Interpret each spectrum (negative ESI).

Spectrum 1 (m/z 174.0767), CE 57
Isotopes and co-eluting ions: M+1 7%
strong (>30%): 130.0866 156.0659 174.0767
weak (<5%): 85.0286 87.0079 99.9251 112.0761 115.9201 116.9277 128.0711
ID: Composition C7H12NO4-; not identified further. Likely class: Carboxylic acids and derivatives. Observed at 2.6 min.
Fragment ions: 130.0866: C6H12NO2- (CO2 lost) | 156.0659: C7H10NO3- (H2O lost) | 174.0767: C7H12NO4- (precursor)

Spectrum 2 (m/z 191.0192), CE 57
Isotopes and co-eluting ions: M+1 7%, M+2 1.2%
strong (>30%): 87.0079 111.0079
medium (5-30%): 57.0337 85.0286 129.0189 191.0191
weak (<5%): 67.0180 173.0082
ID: Level 2: Citric acid | C6H8O7 | [M-H]- | O=C(O)CC(O)(CC(=O)O)C(=O)O. Belongs to Organic acids and derivatives / Carboxylic acids and derivatives. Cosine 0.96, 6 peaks. Observed at 2.7 min.
Fragment ions: 57.0337: C3H5O- | 85.0286: C4H5O2- | 87.0079: C3H3O3- | 111.0079: C5H3O3- (CH4O4 lost) | 129.0189: C5H5O4- (CH2O3 lost) | 173.0082: C6H5O6- (H2O lost) | 191.0191: C6H7O7- (precursor)

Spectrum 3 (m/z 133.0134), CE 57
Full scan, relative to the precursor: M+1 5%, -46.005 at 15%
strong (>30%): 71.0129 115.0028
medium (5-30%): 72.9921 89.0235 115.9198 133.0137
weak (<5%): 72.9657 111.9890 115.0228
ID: Composition C4H5O5-; not identified further. Observed at 2.7 min.
Fragment ions: 71.0129: C3H3O2- (CH2O3 lost) | 72.9921: C2HO3- (C2H4O2 lost) | 89.0235: C3H5O3- (CO2 lost) | 115.0028: C4H3O4- (H2O lost) | 133.0137: C4H5O5- (precursor)

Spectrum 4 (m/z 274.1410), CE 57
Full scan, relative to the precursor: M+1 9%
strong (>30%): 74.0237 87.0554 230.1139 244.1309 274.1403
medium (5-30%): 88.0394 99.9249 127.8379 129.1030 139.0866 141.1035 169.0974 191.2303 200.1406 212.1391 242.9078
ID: C11H20N3O5-; most likely C11H21N3O5 as [M-H]-. No structure assigned. Observed at 2.7 min.
Fragment ions: 74.0237: C2H4NO2- | 87.0554: C3H7N2O- | 88.0394: C3H6NO2- | 129.1030: C6H13N2O- | 139.0866: C7H11N2O- | 141.1035: C7H13N2O- | 169.0974: C8H13N2O2- | 212.1391: C10H18N3O2- (CH2O3 lost) | 230.1139: C9H16N3O4- (C2H4O lost) | 244.1309: C10H18N3O4- (CH2O lost) | 274.1403: C11H20N3O5- (precursor)

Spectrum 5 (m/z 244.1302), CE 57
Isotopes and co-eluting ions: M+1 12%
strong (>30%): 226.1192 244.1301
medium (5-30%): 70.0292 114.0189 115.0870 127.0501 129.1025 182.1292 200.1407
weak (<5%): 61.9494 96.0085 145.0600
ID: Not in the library, but it fragments like Alanyl-l-glutamine (CC(N)C(=O)NC(CCC(N)=O)C(=O)O) offset by +28.0313 = +C2H4. (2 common, 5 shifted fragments) Formula C10H19N3O4, [M-H]-. The link is tentative. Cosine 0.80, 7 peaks. May be an in-source fragment of scan 4. Observed at 2.7 min.
Fragment ions: 70.0292: C3H4NO- | 115.0870: C5H11N2O- | 127.0501: C5H7N2O2- | 145.0600: C5H9N2O3- (C5H9NO lost) | 182.1292: C9H16N3O- (CH2O3 lost) | 200.1407: C9H18N3O2- (CO2 lost) | 226.1192: C10H16N3O3- (H2O lost) | 244.1301: C10H18N3O4- (precursor)

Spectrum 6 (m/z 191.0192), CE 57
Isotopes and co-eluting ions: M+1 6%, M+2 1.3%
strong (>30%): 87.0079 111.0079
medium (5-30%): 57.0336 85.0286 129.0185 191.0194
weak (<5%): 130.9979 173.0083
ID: [M-H]- of Citric acid (C6H8O7); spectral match. O=C(O)CC(O)(CC(=O)O)C(=O)O. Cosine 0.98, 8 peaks. Observed at 2.7 min.
Fragment ions: 57.0336: C3H5O- | 85.0286: C4H5O2- | 87.0079: C3H3O3- | 111.0079: C5H3O3- (CH4O4 lost) | 129.0185: C5H5O4- (CH2O3 lost) | 130.9979: C4H3O5- from *C(O)(CC(=O)O)C(=O)O | 173.0083: C6H5O6- (H2O lost) | 191.0194: C6H7O7- (precursor)

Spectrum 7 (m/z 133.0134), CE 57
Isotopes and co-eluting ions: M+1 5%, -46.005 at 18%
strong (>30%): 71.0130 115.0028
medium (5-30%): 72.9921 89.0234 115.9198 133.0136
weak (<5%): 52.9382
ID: Composition C4H5O5-; not identified further. Likely class: Hydroxy acids and derivatives. Observed at 2.7 min.
Fragment ions: 71.0130: C3H3O2- (CH2O3 lost) | 72.9921: C2HO3- (C2H4O2 lost) | 89.0234: C3H5O3- (CO2 lost) | 115.0028: C4H3O4- (H2O lost) | 133.0136: C4H5O5- (precursor)

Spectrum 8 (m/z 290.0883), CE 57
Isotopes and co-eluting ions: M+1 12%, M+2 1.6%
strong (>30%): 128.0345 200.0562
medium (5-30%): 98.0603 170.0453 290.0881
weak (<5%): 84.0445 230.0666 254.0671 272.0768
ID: C11H16NO8-; most likely C11H17NO8 as [M-H]-. No structure assigned. Observed at 2.7 min.
Chance of each structure for C11H17NO8 [M-H]-: N-Fructosyl pyroglutamate, O=C(O)C1CCC(=O)N1CC1(O)OC(CO)C(O)C1O, p=30% | O=C(O)C1CCC(=O)N1CC1(O)OCC(O)C(O)C1O, p=17% | O=C(CN1C(=O)CCC1C(=O)O)C(O)C(O)C(O)CO, p=5% | none of these, p=48%
Fragment ions: 98.0603: C5H8NO- | 128.0345: C5H6NO3- | 170.0453: C7H8NO4- | 200.0562: C8H10NO5- (C3H6O3 lost) | 290.0881: C11H16NO8- (precursor)

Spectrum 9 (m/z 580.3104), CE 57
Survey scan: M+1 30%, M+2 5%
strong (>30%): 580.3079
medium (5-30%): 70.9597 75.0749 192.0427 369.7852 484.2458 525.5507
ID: No confident match or formula. Observed at 2.8 min.

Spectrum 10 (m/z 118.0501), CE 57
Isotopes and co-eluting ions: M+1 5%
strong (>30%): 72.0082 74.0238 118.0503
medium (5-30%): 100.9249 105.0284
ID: [M-H]- of C4H9NO3: threonine, CC(O)C(N)C(=O)O. Observed at 2.8 min.
Chance of each structure for C4H9NO3 [M-H]-: threonine, CC(O)C(N)C(=O)O, p=93% | none of these, p=7%
Fragment ions: 72.0082: C2H2NO2- (C2H6O lost) | 74.0238: C2H4NO2- glycinate | 118.0503: C4H8NO3- (precursor)

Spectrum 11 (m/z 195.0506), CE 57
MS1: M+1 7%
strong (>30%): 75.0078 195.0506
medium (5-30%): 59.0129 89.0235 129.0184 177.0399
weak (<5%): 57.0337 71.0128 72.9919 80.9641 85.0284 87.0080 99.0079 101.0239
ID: Tentative: Gluconic acid (C6H12O7, [M-H]-), C(O)(C(=O)O)C(O)C(O)C(O)CO, or a close isomer. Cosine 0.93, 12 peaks. Observed at 2.8 min.
Fragment ions: 57.0337: C3H5O- | 59.0129: C2H3O2- | 71.0128: C3H3O2- | 72.9919: C2HO3- | 75.0078: C2H3O3- | 85.0284: C4H5O2- | 87.0080: C3H3O3- | 89.0235: C3H5O3- | 99.0079: C4H3O3- (C2H8O4 lost) | 129.0184: C5H5O4- (CH6O3 lost) | 177.0399: C6H9O6- (H2O lost) | 195.0506: C6H11O7- (precursor)

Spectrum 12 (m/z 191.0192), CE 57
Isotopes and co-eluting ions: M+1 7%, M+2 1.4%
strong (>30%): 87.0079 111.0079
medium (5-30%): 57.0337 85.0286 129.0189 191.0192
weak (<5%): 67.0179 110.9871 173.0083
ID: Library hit: Citric acid; C6H8O7; [M-H]-; O=C(O)CC(O)(CC(=O)O)C(=O)O. Isomers are not excluded. (Carboxylic acids and derivatives). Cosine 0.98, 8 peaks. Observed at 2.8 min.
Fragment ions: 57.0337: C3H5O- | 67.0179: C4H3O- | 85.0286: C4H5O2- | 87.0079: C3H3O3- | 111.0079: C5H3O3- (CH4O4 lost) | 129.0189: C5H5O4- (CH2O3 lost) | 173.0083: C6H5O6- (H2O lost) | 191.0192: C6H7O7- (precursor)

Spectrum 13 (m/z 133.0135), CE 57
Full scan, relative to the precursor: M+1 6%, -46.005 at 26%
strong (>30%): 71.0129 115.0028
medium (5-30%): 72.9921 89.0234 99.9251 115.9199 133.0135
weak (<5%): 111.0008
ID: Composition C4H5O5-; not identified further. Observed at 2.8 min.
Fragment ions: 71.0129: C3H3O2- (CH2O3 lost) | 72.9921: C2HO3- (C2H4O2 lost) | 89.0234: C3H5O3- (CO2 lost) | 115.0028: C4H3O4- (H2O lost) | 133.0135: C4H5O5- (precursor)

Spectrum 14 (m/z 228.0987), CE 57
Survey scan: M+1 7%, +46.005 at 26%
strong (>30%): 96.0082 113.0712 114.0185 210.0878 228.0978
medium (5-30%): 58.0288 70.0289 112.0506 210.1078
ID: Composition C9H14N3O4-; not identified further. Observed at 2.8 min.
Fragment ions: 58.0288: C2H4NO- | 70.0289: C3H4NO- | 96.0082: C4H2NO2- | 112.0506: C4H6N3O- | 113.0712: C5H9N2O- | 114.0185: C4H4NO3- | 210.0878: C9H12N3O3- (H2O lost) | 228.0978: C9H14N3O4- (precursor)

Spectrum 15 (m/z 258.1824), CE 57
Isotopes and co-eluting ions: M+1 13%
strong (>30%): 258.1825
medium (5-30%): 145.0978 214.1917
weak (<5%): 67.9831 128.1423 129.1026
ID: C12H24N3O3-; most likely C12H25N3O3 as [M-H]-. No structure assigned. Likely class: Carboxylic acids and derivatives. Observed at 2.9 min.
Chance of each structure for C12H25N3O3 [M-H]-: isoleucyl-lysine, CCC(C)C(N)C(=O)NC(CCCCN)C(=O)O, p=19% | leucyllysine, CC(C)CC(N)C(=O)NC(CCCCN)C(=O)O, p=12% | 2-amino-6-(6-aminohexanoylamino)hexanoic acid, NCCCCCC(=O)NCCCCC(N)C(=O)O, p=4% | none of these, p=65%
Fragment ions: 128.1423: C8H18N- | 129.1026: C6H13N2O- | 145.0978: C6H13N2O2- | 214.1917: C11H24N3O- (CO2 lost) | 258.1825: C12H24N3O3- (precursor)

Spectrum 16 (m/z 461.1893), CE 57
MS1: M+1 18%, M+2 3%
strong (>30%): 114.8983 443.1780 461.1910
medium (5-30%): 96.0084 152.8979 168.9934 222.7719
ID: Not annotated. Observed at 2.9 min.

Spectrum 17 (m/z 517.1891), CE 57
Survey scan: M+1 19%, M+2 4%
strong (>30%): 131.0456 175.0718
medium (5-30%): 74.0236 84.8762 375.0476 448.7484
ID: Not annotated. Observed at 2.9 min.

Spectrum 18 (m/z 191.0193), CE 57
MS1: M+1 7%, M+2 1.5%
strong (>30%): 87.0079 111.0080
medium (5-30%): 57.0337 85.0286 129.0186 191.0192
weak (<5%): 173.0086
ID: Citric acid, C6H8O7, [M-H]-, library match (level 2). SMILES O=C(O)CC(O)(CC(=O)O)C(=O)O. (Carboxylic acids and derivatives). Observed at 2.9 min.
Fragment ions: 57.0337: C3H5O- | 85.0286: C4H5O2- | 87.0079: C3H3O3- | 111.0080: C5H3O3- (CH4O4 lost) | 129.0186: C5H5O4- (CH2O3 lost) | 173.0086: C6H5O6- (H2O lost) | 191.0192: C6H7O7- (precursor)

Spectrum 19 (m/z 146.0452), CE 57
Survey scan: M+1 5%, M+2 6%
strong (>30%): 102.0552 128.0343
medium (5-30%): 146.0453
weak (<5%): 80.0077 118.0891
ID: Composition C5H8NO4-; not identified further. Possibly formed in the source. Observed at 2.9 min.
Fragment ions: 102.0552: C4H8NO2- (CO2 lost) | 128.0343: C5H6NO3- (H2O lost) | 146.0453: C5H8NO4- (precursor)

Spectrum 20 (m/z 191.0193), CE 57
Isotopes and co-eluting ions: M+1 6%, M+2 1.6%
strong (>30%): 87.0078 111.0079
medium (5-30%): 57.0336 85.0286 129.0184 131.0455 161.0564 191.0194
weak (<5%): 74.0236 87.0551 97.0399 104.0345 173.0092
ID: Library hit: Citric acid; C6H8O7; [M-H]-; O=C(O)CC(O)(CC(=O)O)C(=O)O. A positional isomer or stereoisomer could give the same spectrum. Compound class: Organic acids and derivatives > Carboxylic acids and derivatives. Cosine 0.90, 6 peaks. Observed at 2.9 min.
Fragment ions: 57.0336: C3H5O- | 85.0286: C4H5O2- | 87.0078: C3H3O3- | 111.0079: C5H3O3- (CH4O4 lost) | 129.0184: C5H5O4- (CH2O3 lost) | 173.0092: C6H5O6- (H2O lost) | 191.0194: C6H7O7- (precursor)

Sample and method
Acquired on: Thermo Q Exactive HF hybrid Orbitrap
Preparation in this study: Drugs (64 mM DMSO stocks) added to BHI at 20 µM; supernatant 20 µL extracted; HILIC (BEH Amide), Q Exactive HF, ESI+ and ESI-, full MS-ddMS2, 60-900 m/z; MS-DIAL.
Sample: dose: 20 µM; material: bacterial growth medium; medium: Brain Heart Infusion; run type: medium control; sample source: bacterial growth media
Project: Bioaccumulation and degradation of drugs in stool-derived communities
